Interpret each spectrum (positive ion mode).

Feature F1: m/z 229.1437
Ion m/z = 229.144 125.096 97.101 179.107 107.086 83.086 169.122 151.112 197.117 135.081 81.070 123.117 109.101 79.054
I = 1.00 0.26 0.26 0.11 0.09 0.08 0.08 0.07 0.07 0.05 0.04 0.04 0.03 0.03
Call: The ion is C12H21O4+. Retention 7.5 min.
Assigned peaks: 229.144 precursor; 197.117 C11H17O3+ (loss of CH4O); 179.107 C11H15O2+ (loss of CH6O2); 169.122 C10H17O2+ (loss of C2H4O2); 151.112 C10H15O+ (loss of C2H6O3); 135.081 C9H11O+ (loss of C3H10O3); 125.096 C8H13O+; 123.117 C9H15+; 109.101 C8H13+; 107.086 C8H11+; 97.101 C7H13+; 83.086 C6H11+; 81.070 C6H9+; 79.054 C6H7+

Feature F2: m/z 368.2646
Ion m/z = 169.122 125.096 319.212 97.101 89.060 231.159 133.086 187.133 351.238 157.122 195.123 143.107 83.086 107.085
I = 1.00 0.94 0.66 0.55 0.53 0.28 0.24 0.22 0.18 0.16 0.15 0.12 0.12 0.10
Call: Ion C17H38NO7+, likely [M+NH4]+ of C17H34O7; structure open. Retention 7.3 min.
Assigned peaks: 351.238 C17H35O7+ (loss of NH3); 319.212 C16H31O6+ (loss of CH7NO); 195.123 C8H19O5+; 187.133 C10H19O3+; 169.122 C10H17O2+; 157.122 C9H17O2+; 143.107 C8H15O2+; 133.086 C6H13O3+; 125.096 C8H13O+; 107.085 C8H11+; 97.101 C7H13+; 89.060 C4H9O2+; 83.086 C6H11+

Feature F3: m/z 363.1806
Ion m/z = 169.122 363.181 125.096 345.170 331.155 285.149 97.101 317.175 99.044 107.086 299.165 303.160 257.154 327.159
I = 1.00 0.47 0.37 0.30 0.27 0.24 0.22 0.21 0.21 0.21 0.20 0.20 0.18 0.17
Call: Ion C20H27O6+, likely [M+H]+ of C20H26O6; structure open. Retention 7.4 min.
Assigned peaks: 363.181 precursor; 345.170 C20H25O5+ (loss of H2O); 331.155 C19H23O5+ (loss of CH4O); 327.159 C20H23O4+ (loss of 2 H2O); 317.175 C19H25O4+ (loss of CH2O2); 303.160 C18H23O4+ (loss of C2H4O2); 299.165 C19H23O3+ (loss of CH2O2 + H2O); 285.149 C18H21O3+ (loss of C2H6O3); 257.154 C17H21O2+; 169.122 C10H17O2+; 125.096 C8H13O+; 107.086 C8H11+; 99.044 C5H7O2+; 97.101 C7H13+

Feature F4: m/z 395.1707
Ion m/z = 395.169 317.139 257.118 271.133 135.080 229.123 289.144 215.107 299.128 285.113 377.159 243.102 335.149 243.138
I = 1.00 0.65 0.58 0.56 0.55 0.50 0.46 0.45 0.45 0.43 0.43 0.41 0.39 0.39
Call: Ion C20H27O8+, likely [M+H]+ of C20H26O8; structure open. Retention 7.3 min.
Assigned peaks: 395.169 precursor; 377.159 C20H25O7+ (loss of H2O); 335.149 C18H23O6+ (loss of C2H4O2); 317.139 C18H21O5+ (loss of C2H6O3); 299.128 C18H19O4+ (loss of C2H8O4); 289.144 C17H21O4+; 285.113 C17H17O4+; 271.133 C17H19O3+; 257.118 C16H17O3+; 243.138 C16H19O2+; 243.102 C15H15O3+; 229.123 C15H17O2+; 215.107 C14H15O2+; 135.080 C9H11O+

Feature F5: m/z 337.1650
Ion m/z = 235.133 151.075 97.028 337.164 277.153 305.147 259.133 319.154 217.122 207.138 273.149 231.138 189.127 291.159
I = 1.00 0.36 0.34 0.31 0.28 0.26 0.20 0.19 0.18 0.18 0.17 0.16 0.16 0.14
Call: The ion is C18H25O6+. Retention 7.3 min.
Assigned peaks: 337.164 precursor; 319.154 C18H23O5+ (loss of H2O); 291.159 C17H23O4+ (loss of CH2O2); 273.149 C17H21O3+ (loss of CH2O2 + H2O); 259.133 C16H19O3+ (loss of C2H6O3); 235.133 C14H19O3+; 231.138 C15H19O2+; 217.122 C14H17O2+; 207.138 C13H19O2+; 189.127 C13H17O+; 151.075 C9H11O2+; 97.028 C5H5O2+

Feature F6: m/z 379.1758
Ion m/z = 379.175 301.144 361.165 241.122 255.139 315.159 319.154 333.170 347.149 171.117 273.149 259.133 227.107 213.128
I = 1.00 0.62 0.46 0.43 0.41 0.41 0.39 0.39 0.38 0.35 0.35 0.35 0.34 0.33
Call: Ion C20H27O7+, likely [M+H]+ of C20H26O7; structure open. Retention 7.5 min.
Assigned peaks: 379.175 precursor; 361.165 C20H25O6+ (loss of H2O); 347.149 C19H23O6+ (loss of CH4O); 333.170 C19H25O5+ (loss of CH2O2); 319.154 C18H23O5+ (loss of C2H4O2); 315.159 C19H23O4+ (loss of CH2O2 + H2O); 301.144 C18H21O4+ (loss of C2H6O3); 273.149 C17H21O3+; 259.133 C16H19O3+; 255.139 C17H19O2+; 241.122 C16H17O2+; 227.107 C15H15O2+; 213.128 C15H17O+; 171.117 C13H15+

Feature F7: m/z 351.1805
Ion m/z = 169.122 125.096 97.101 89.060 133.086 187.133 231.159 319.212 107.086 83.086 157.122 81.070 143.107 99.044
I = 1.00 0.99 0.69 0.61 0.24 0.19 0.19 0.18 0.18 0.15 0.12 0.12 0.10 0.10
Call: The ion is C19H27O6+. Retention 7.4 min.
Assigned peaks: 231.159 C12H23O4+; 187.133 C10H19O3+; 169.122 C10H17O2+; 157.122 C9H17O2+; 143.107 C8H15O2+; 133.086 C6H13O3+; 125.096 C8H13O+; 107.086 C8H11+; 99.044 C5H7O2+; 97.101 C7H13+; 89.060 C4H9O2+; 83.086 C6H11+; 81.070 C6H9+

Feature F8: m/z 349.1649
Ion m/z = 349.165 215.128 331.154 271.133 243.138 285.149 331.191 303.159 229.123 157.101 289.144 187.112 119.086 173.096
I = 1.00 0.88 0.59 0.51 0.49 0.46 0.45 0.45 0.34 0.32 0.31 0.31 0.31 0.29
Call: The ion is C19H25O6+. Retention 7.3 min.
Assigned peaks: 349.165 precursor; 331.154 C19H23O5+ (loss of H2O); 303.159 C18H23O4+ (loss of CH2O2); 289.144 C17H21O4+ (loss of C2H4O2); 285.149 C18H21O3+ (loss of CH2O2 + H2O); 271.133 C17H19O3+ (loss of C2H6O3); 243.138 C16H19O2+; 229.123 C15H17O2+; 215.128 C11H19O4+; 187.112 C13H15O+; 173.096 C12H13O+; 157.101 C12H13+; 119.086 C9H11+

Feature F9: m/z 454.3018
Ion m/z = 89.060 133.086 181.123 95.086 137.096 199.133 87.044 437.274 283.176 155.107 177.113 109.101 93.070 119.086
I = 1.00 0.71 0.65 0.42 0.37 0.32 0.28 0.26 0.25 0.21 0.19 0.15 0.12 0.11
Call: Ion C21H44NO9+, likely [M+NH4]+ of C21H40O9; structure open. Retention 7.6 min.
Assigned peaks: 437.274 C21H41O9+ (loss of NH3); 283.176 C12H27O7+; 199.133 C11H19O3+; 181.123 C11H17O2+; 177.113 C8H17O4+; 155.107 C9H15O2+; 137.096 C9H13O+; 133.086 C6H13O3+; 119.086 C9H11+; 109.101 C8H13+; 95.086 C7H11+; 93.070 C7H9+; 89.060 C4H9O2+; 87.044 C4H7O2+

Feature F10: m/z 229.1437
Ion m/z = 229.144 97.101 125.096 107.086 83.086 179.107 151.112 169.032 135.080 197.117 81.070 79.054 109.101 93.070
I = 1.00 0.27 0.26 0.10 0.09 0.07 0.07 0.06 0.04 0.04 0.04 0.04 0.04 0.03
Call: The ion is C12H21O4+. Retention 7.4 min.
Assigned peaks: 229.144 precursor; 197.117 C11H17O3+ (loss of CH4O); 179.107 C11H15O2+ (loss of CH6O2); 151.112 C10H15O+ (loss of C2H6O3); 135.080 C9H11O+ (loss of C3H10O3); 125.096 C8H13O+; 109.101 C8H13+; 107.086 C8H11+; 97.101 C7H13+; 93.070 C7H9+; 83.086 C6H11+; 81.070 C6H9+; 79.054 C6H7+

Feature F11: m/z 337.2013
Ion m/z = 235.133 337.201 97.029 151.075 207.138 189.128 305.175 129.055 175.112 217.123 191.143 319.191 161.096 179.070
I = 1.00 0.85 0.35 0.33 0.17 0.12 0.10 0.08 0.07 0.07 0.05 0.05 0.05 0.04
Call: The ion is C19H29O5+. Retention 7.5 min.
Assigned peaks: 337.201 precursor; 319.191 C19H27O4+ (loss of H2O); 305.175 C18H25O4+ (loss of CH4O); 235.133 C14H19O3+; 217.123 C14H17O2+; 207.138 C13H19O2+; 191.143 C13H19O+; 189.128 C13H17O+; 179.070 C10H11O3+; 175.112 C12H15O+; 161.096 C11H13O+; 151.075 C9H11O2+; 129.055 C6H9O3+; 97.029 C5H5O2+

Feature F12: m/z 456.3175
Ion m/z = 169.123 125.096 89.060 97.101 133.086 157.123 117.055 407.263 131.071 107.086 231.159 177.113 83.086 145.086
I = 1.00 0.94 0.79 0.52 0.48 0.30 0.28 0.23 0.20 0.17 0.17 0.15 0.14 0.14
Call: Ion C21H46NO9+, likely [M+NH4]+ of C21H42O9; structure open. Retention 7.6 min.
Assigned peaks: 407.263 C20H39O8+ (loss of CH7NO); 231.159 C12H23O4+; 177.113 C8H17O4+; 169.123 C10H17O2+; 157.123 C9H17O2+; 145.086 C7H13O3+; 133.086 C6H13O3+; 131.071 C6H11O3+; 125.096 C8H13O+; 117.055 C5H9O3+; 107.086 C8H11+; 97.101 C7H13+; 89.060 C4H9O2+; 83.086 C6H11+

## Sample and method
Source given for the study: environmental samples
Instrument: Q Exactive
Study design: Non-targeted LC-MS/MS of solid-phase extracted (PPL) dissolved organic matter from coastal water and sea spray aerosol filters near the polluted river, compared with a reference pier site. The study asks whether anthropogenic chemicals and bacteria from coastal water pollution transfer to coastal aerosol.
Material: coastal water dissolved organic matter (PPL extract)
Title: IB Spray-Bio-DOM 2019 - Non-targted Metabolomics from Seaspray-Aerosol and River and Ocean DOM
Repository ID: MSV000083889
